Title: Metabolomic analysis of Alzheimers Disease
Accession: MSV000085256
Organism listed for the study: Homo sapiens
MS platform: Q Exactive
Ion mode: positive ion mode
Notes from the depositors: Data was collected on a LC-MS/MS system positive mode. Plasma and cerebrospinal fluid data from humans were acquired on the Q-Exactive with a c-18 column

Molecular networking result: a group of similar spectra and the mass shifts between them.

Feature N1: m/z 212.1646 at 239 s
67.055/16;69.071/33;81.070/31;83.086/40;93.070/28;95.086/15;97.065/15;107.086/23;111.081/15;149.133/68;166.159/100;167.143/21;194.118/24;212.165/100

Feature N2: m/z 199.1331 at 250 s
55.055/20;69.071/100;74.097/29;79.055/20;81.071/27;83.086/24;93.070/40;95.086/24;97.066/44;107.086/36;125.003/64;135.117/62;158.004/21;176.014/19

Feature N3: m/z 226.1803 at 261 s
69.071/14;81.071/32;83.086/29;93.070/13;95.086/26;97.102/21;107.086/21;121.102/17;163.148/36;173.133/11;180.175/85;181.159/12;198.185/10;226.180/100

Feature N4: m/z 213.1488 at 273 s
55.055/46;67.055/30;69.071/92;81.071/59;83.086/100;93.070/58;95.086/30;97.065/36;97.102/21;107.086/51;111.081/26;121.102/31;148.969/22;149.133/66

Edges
N4 = N1 +O -HN (0.984)
N4 = N2 +CH2 (14.016)
N3 = N1 +CH2 (14.016)

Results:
N4: C12H22O4, seen as [M+H-H2O]+. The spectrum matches Dodecanedioic acid, O=C(O)CCCCCCCCCCC(=O)O (MSI level 2). In shorthand, FA 12:1;O2. The spectrum does not place double bonds or branches.
N1: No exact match. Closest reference: Dodecanedioic acid, O=C(O)CCCCCCCCCCC(=O)O ([M+H-H2O]+ 213.1485), shifted by -0.9840 (+HN -O). (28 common, 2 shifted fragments) That gives C12H22NO2+. The formula is firmer than the structure.
N2: Main product ions: 135.117 C10H15+, 69.071 C5H9+. Ion formula C11H19O3+; adduct and structure open.
N3: Ion formula C13H24NO2+; adduct and structure open.
